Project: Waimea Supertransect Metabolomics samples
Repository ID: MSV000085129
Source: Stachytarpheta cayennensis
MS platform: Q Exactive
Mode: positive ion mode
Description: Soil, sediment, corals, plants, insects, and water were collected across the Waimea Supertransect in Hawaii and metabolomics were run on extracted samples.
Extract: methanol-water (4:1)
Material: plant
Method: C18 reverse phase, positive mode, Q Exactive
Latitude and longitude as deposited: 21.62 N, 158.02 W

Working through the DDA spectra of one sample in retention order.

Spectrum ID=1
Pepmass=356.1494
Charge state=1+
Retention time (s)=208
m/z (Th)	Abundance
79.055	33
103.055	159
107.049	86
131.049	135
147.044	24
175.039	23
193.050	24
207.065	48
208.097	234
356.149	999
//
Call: Composition C20H22NO5+; not identified further.
Fragment ions: 79.055 = C6H7+ | 103.055 = C8H7+ | 107.049 = C7H7O+ | 131.049 = C9H7O+ | 147.044 = C9H7O2+ | 175.039 = C10H7O3+ (loss of C10H15NO2) | 193.050 = C10H9O4+ (loss of C10H13NO) | 207.065 = C11H11O4+ (loss of C9H11NO) | 208.097 = C11H14NO3+ (loss of C9H8O2) | 356.149 = precursor

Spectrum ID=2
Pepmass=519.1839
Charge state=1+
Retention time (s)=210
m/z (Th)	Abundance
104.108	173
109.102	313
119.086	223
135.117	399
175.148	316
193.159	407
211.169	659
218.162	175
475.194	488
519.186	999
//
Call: Likely formula C24H32O11 ([M+Na]+, ion C24H32NaO11+).
Fragment ions: 109.102 = C8H13+ | 119.086 = C9H11+ | 135.117 = C10H15+ | 175.148 = C13H19+ | 193.159 = C13H21O+ | 211.169 = C13H23O2+ | 475.194 = C23H32NaO9+ (loss of CO2) | 519.186 = precursor

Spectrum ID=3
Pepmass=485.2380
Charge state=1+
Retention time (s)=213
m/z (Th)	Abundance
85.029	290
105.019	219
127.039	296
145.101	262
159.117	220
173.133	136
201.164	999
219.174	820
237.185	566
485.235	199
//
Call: Composition C24H37O10+; not identified further.
Fragment ions: 85.029 = C4H5O2+ | 105.019 = C3H5O4+ | 127.039 = C6H7O3+ | 145.101 = C11H13+ | 159.117 = C12H15+ | 173.133 = C13H17+ | 201.164 = C15H21+ | 219.174 = C15H23O+ | 237.185 = C15H25O2+ | 485.235 = precursor

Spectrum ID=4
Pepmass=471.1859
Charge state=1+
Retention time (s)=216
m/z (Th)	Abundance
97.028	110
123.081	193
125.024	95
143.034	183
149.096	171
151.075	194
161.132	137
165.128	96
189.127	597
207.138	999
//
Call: Composition C22H31O11+; not identified further.
Fragment ions: 97.028 = C5H5O2+ | 123.081 = C8H11O+ | 125.024 = C6H5O3+ | 143.034 = C6H7O4+ | 149.096 = C10H13O+ | 151.075 = C9H11O2+ | 161.132 = C12H17+ | 165.128 = C11H17O+ | 189.127 = C13H17O+ | 207.138 = C13H19O2+

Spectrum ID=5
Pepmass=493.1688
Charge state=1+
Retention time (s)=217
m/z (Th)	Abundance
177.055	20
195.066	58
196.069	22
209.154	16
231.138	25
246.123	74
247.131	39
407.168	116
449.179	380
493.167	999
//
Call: Composition C22H30NaO11+; not identified further. Another ion of the same compound would help confirm this.
Fragment ions: 177.055 = C10H9O3+ | 195.066 = C10H11O4+ | 209.154 = C13H21O2+ | 231.138 = C15H19O2+ | 246.123 = C13H19NaO3+• | 247.131 = C13H20NaO3+ | 407.168 = C19H28NaO8+ (loss of C3H2O3) | 449.179 = C21H30NaO9+ (loss of CO2) | 493.167 = precursor

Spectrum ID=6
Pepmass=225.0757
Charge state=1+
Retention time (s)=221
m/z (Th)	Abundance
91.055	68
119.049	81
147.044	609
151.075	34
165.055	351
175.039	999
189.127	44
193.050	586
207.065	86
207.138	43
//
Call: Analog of Asperochrin F (CC1OC(=O)c2c(ccc(O)c2O)C1O); mass difference +14.0157, +CH2. Ion C11H13O5+, neutral C11H12O5. Likely change: one more CH2 (methylated form or homolog). The scaffold is a hypothesis.
Fragment ions: 91.055 = C7H7+ (loss of C4H6O5) | 119.049 = C8H7O+ (loss of C3H6O4) | 147.044 = C9H7O2+ (loss of C2H6O3) | 151.075 = C9H11O2+ (loss of C2H2O3) | 165.055 = C9H9O3+ (loss of C2H4O2) | 175.039 = C10H7O3+ (loss of CH6O2) | 193.050 = C10H9O4+ (loss of CH4O) | 207.065 = C11H11O4+ (loss of H2O)

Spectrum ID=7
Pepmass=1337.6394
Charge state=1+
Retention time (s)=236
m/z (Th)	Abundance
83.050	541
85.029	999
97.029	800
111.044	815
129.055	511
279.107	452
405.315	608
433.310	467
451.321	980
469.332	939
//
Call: Composition C63H101O30+; not identified further.
Fragment ions: 83.050 = C5H7O+ | 85.029 = C4H5O2+ | 97.029 = C5H5O2+ | 111.044 = C6H7O2+ | 129.055 = C6H9O3+ | 279.107 = C11H19O8+ | 405.315 = C29H41O+ | 433.310 = C30H41O2+ | 451.321 = C30H43O3+ | 469.332 = C30H45O4+

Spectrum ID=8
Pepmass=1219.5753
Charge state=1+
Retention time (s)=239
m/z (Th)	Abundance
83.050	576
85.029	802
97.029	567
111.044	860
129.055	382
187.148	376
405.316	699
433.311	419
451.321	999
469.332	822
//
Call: Composition C58H91O27+; not identified further.
Fragment ions: 83.050 = C5H7O+ | 85.029 = C4H5O2+ | 97.029 = C5H5O2+ | 111.044 = C6H7O2+ | 129.055 = C6H9O3+ | 187.148 = C14H19+ | 405.316 = C29H41O+ | 433.311 = C30H41O2+ | 451.321 = C30H43O3+ | 469.332 = C30H45O4+
